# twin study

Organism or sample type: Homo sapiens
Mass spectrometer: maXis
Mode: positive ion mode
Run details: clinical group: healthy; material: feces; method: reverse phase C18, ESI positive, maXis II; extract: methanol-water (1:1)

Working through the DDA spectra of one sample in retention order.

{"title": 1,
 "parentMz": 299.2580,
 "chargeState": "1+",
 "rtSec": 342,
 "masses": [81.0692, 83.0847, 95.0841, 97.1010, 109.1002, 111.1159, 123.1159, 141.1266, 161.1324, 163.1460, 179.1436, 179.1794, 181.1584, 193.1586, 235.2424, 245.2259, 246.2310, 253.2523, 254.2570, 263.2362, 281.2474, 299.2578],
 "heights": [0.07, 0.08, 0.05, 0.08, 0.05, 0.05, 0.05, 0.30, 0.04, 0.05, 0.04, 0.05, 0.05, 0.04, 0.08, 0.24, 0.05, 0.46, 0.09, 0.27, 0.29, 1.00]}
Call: The ion is C18H35O3+. Confidence 1.00.

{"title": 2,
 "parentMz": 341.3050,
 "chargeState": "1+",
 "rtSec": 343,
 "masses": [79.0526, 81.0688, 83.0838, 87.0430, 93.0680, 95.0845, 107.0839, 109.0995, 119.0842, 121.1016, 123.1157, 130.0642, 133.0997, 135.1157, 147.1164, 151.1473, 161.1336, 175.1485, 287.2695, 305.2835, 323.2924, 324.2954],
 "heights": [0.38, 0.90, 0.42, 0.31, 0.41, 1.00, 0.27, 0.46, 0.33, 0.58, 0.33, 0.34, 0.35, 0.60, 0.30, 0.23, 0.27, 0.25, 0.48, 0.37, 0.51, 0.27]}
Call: The ion is C21H41O3+. Confidence 1.00.

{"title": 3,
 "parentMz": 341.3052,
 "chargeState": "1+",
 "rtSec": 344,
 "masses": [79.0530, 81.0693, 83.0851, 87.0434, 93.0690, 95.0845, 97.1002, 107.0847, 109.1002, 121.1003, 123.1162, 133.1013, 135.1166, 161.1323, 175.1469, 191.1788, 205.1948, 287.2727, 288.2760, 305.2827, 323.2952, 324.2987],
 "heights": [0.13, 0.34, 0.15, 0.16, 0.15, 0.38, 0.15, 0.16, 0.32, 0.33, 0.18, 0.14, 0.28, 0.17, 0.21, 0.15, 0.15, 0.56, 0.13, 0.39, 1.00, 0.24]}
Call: Likely formula C21H40O3 ([M+H]+, ion C21H41O3+). Confidence 0.98.
Ranked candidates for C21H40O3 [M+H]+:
- henicosa-12,15-diene-1,2,4-triol, CCCCCC=CCC=CCCCCCCCC(O)CC(O)CO 0.27
- henicosa-12,15-diene-1,2,3-triol, CCCCCC=CCC=CCCCCCCCCC(O)C(O)CO 0.05
- something else 0.68

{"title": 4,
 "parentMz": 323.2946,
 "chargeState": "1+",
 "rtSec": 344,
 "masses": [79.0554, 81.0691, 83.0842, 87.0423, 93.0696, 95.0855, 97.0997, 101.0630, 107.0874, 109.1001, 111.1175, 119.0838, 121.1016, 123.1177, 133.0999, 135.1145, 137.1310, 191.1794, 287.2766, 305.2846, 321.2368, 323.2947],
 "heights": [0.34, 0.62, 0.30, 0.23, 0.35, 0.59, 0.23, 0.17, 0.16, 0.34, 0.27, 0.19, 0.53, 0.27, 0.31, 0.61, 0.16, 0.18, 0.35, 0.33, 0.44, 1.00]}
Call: Fragment formulas: 305.2846 C21H37O+, 121.1016 C9H13+, 109.1001 C8H13+, 95.0855 C7H11+, 93.0696 C7H9+, 81.0691 C6H9+. The ion is C21H39O2+. Confidence 1.00. Possibly an in-source product of 2.

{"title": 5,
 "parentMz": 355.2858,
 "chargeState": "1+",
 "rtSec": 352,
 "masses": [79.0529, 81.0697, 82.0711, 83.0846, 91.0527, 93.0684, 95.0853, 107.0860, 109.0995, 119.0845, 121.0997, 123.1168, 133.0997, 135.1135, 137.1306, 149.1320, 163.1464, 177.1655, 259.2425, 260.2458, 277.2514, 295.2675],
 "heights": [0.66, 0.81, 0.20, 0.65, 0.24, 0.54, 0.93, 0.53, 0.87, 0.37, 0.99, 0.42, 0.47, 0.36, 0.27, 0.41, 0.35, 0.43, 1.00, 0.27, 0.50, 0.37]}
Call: Fragment formulas: 259.2425 C19H31+, 121.0997 C9H13+, 95.0853 C7H11+, 81.0697 C6H9+. Level 3: related to the [M+H]+ ion of Avocadene 2-acetate, C=CCCCCCCCCCCCC(O)CC(CO)OC(C)=O, with +C2H2 (+26.0157 Da). So [M+H]+ of C21H38O4. The link is tentative.

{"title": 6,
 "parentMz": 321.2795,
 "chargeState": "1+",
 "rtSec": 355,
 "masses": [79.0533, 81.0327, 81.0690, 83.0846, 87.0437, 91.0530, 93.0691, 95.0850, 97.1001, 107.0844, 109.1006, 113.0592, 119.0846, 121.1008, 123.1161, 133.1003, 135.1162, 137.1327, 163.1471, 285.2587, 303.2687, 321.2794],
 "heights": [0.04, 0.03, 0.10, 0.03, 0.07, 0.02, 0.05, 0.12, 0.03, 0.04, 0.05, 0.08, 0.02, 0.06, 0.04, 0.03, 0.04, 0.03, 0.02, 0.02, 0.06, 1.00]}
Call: The ion is C21H37O2+. Confidence 1.00.

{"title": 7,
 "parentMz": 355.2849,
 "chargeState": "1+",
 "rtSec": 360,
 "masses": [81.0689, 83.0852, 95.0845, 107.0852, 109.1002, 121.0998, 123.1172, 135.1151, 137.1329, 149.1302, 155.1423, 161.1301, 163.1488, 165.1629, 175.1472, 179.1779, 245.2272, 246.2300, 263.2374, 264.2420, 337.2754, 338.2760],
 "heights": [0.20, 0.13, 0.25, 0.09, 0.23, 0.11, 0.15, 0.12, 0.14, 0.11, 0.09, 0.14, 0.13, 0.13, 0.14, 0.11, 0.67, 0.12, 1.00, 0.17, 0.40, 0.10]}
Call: MG 18:2, C21H38O4, [M+H]+ (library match). Double-bond position and branching are not determined.

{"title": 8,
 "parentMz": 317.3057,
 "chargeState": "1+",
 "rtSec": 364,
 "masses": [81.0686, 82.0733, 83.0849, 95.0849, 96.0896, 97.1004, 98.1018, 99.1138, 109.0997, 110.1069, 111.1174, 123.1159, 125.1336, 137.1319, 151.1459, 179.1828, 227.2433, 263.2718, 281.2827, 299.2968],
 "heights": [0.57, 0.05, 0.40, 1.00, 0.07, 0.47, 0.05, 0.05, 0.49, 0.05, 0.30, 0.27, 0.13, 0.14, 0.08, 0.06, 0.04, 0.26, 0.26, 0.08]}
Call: Likely formula C19H40O3 ([M+H]+, ion C19H41O3+). Confidence 0.97.

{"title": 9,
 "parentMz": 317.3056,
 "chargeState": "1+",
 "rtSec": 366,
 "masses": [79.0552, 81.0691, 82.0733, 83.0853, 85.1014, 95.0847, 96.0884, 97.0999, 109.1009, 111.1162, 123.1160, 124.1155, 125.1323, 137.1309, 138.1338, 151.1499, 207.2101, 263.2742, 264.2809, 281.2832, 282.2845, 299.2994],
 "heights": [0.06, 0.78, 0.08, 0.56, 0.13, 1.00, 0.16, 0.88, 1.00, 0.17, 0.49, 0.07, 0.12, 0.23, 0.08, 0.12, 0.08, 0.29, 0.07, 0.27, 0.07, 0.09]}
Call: Likely formula C19H40O3 ([M+H]+, ion C19H41O3+). Class: Fatty Acyls. Confidence 0.98.

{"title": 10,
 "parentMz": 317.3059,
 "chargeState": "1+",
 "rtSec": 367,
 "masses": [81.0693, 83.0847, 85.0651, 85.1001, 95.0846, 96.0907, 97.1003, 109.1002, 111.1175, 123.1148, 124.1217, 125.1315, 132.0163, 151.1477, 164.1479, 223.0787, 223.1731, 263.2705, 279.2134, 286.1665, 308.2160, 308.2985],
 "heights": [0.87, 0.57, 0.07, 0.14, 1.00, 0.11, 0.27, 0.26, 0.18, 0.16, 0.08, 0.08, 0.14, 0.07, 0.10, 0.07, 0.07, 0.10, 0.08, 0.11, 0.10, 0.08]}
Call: Likely formula C19H40O3 ([M+H]+, ion C19H41O3+). Confidence 0.94.

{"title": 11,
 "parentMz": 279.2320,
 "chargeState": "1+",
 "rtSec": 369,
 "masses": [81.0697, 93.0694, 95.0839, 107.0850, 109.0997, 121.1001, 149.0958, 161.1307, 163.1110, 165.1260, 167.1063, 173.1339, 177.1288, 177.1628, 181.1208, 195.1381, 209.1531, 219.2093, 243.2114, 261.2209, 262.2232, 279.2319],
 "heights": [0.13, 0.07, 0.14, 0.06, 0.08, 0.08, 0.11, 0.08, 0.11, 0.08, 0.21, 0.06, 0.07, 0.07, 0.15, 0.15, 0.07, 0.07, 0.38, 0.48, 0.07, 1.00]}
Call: Fragment formulas: 261.2209 C18H29O+, 243.2114 C18H27+, 195.1381 C12H19O2+, 181.1208 C11H17O2+, 167.1063 C10H15O2+, 95.0839 C7H11+. The ion is C18H31O2+. Confidence 1.00.

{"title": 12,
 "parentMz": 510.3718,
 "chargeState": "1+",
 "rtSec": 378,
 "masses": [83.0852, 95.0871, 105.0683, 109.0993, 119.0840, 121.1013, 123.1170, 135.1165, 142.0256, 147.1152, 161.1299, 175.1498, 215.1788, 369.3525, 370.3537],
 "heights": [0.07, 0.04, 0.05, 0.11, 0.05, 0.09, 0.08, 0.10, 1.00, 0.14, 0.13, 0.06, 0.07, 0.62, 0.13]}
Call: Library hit: CC(C)CCCC(C)C1CCC2C3CC=C4CC(OP(=O)(O)OCCN)CCC4(C)C3CCC12C; C29H52NO4P; [M+H]+.

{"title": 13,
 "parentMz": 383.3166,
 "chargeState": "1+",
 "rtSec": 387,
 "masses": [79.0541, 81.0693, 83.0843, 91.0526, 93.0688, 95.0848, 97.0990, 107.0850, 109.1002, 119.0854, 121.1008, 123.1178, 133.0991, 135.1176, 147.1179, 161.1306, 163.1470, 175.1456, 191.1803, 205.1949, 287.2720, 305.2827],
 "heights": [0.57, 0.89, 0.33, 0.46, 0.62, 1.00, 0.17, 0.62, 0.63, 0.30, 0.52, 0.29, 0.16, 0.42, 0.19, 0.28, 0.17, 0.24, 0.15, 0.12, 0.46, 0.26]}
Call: Peaks explained: 109.1002 C8H13+, 95.0848 C7H11+, 81.0693 C6H9+. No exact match. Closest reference: Avocadene 2-acetate, C=CCCCCCCCCCCCC(O)CC(CO)OC(C)=O ([M+H]+ 329.2686), shifted by +54.0470 (+C4H6). Formula C23H42O4, [M+H]+. The link is tentative.

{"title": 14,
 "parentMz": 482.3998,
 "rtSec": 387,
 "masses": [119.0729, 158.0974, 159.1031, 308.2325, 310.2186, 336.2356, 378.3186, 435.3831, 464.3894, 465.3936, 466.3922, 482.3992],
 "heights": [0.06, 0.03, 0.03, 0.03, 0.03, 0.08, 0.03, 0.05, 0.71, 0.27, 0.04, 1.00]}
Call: Unknown.

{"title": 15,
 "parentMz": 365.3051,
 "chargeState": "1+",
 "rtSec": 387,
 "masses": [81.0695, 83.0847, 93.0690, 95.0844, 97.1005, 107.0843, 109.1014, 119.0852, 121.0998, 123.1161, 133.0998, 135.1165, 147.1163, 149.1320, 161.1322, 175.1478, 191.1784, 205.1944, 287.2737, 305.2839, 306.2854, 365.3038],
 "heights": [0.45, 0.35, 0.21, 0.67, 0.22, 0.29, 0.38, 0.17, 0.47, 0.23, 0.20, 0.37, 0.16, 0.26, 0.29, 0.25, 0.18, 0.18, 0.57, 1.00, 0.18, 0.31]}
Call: The ion is C23H41O3+. Confidence 1.00.

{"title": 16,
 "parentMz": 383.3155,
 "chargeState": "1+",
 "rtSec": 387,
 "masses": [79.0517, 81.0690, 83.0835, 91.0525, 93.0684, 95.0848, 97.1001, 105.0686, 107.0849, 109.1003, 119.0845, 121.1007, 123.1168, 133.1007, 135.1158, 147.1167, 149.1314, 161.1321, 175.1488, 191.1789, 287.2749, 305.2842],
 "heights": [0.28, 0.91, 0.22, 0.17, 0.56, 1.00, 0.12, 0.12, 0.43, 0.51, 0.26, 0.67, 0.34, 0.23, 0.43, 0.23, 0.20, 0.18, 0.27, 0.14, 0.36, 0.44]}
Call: Main product ions: 121.1007 C9H13+, 95.0848 C7H11+, 93.0684 C7H9+, 81.0690 C6H9+. Likely formula C23H42O4 ([M+H]+, ion C23H43O4+). Confidence 0.93.
Ranked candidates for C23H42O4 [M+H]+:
- 2,4-dihydroxyhenicosa-12,15-dienyl acetate, CCCCCC=CCC=CCCCCCCCC(O)CC(O)COC(C)=O 0.37
- something else 0.63

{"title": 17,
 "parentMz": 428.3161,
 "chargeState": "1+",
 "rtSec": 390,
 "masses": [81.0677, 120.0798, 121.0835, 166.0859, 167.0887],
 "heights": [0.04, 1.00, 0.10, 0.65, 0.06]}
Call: Fragment formulas: 166.0859 C9H12NO2+, 120.0798 C8H10N+. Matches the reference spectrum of FA 18:2 amide of phenylalanine: C27H41NO3, ion [M+H]+.

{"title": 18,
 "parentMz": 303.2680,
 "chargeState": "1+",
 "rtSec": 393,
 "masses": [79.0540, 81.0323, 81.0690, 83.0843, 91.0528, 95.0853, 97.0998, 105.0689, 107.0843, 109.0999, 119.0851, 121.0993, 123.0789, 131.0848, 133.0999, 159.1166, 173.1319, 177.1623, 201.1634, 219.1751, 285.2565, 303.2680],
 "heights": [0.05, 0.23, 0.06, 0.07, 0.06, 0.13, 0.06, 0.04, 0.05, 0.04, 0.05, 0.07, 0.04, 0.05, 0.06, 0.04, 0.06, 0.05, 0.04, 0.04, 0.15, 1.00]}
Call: Main product ions: 285.2565 C21H33+, 81.0323 C5H5O+. The ion is C21H35O+. Confidence 1.00.

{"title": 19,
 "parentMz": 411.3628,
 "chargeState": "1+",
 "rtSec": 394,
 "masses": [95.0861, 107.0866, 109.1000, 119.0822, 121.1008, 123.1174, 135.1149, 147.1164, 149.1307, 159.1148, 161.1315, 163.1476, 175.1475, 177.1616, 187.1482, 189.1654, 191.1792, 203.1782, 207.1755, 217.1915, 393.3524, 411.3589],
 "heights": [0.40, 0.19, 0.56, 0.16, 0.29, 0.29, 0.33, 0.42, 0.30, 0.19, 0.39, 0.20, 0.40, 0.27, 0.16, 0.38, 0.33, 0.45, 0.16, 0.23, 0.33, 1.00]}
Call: The ion is C29H47O+. Confidence 1.00.

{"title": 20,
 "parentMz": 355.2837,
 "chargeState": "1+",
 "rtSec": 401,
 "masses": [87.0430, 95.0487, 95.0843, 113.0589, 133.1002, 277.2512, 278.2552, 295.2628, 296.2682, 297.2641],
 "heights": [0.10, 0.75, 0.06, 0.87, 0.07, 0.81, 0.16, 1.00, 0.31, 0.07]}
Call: Peaks explained: 295.2628 C19H35O2+, 277.2512 C19H33O+, 113.0589 C6H9O2+. Likely formula C21H38O4 ([M+H]+, ion C21H39O4+). Confidence 0.96.
Ranked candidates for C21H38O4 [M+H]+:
- Persenone B, CCCCCCCCCCCCCC=CC(=O)CC(O)COC(C)=O 0.45
- C=CCCCCCCCC(O)C1CC(OC(C)=O)C(CCCCC)O1 0.03
- something else 0.52

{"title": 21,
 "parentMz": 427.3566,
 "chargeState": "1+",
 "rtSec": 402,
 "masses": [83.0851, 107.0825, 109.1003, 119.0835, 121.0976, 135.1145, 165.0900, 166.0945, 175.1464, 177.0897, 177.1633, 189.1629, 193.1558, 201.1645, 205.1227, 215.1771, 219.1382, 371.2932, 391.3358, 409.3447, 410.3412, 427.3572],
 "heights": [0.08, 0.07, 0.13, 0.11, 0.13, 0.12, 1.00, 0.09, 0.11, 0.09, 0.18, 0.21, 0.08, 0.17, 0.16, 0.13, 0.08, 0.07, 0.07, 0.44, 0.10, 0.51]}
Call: The ion is C29H47O2+. Confidence 0.96.

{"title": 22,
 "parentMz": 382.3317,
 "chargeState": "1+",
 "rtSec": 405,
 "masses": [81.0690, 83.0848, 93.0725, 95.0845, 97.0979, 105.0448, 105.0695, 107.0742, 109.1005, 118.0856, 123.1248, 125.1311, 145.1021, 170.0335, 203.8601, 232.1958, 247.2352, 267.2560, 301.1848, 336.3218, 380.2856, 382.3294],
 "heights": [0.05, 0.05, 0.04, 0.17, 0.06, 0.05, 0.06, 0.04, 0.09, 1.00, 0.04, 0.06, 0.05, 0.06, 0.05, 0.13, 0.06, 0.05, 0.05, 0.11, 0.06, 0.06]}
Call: Likely formula C23H43NO3 ([M+H]+, ion C23H44NO3+). Class: Carboxylic acids and derivatives. Confidence 0.98.

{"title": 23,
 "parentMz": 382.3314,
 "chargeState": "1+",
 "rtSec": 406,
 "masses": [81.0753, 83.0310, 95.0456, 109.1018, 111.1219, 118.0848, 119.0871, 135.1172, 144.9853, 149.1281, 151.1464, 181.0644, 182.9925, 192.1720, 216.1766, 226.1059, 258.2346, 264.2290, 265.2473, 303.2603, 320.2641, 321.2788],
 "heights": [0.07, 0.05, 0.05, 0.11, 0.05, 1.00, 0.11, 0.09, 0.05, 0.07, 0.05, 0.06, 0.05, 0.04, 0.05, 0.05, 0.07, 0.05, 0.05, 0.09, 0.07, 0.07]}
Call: Likely formula C23H43NO3 ([M+H]+, ion C23H44NO3+). Confidence 0.98.

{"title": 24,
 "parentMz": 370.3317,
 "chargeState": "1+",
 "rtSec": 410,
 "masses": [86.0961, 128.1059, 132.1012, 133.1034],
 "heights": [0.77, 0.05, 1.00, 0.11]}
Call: Fragments: 132.1012 C6H14NO2+, 128.1059 C7H14NO+, 86.0961 C5H12N+. Likely formula C22H43NO3 ([M+H]+, ion C22H44NO3+). Class: Carboxylic acids and derivatives. Confidence 0.95.
Ranked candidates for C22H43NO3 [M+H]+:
- Leu-C16:0, CCCCCCCCCCCCCCCC(=O)NC(CC(C)C)C(=O)O 0.30
- N-Palmitoyl isoleucine, CCCCCCCCCCCCCCCC(=O)NC(C(=O)O)C(C)CC 0.09
- something else 0.61

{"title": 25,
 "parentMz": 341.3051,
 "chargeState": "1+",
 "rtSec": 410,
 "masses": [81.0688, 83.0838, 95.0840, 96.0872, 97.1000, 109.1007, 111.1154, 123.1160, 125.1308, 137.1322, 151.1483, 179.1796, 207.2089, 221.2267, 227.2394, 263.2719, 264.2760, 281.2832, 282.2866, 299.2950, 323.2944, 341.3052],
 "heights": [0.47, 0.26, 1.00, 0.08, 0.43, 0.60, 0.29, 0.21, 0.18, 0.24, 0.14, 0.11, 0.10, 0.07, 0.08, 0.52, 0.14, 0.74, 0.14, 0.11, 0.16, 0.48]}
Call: The ion is C21H41O3+. Confidence 0.99.
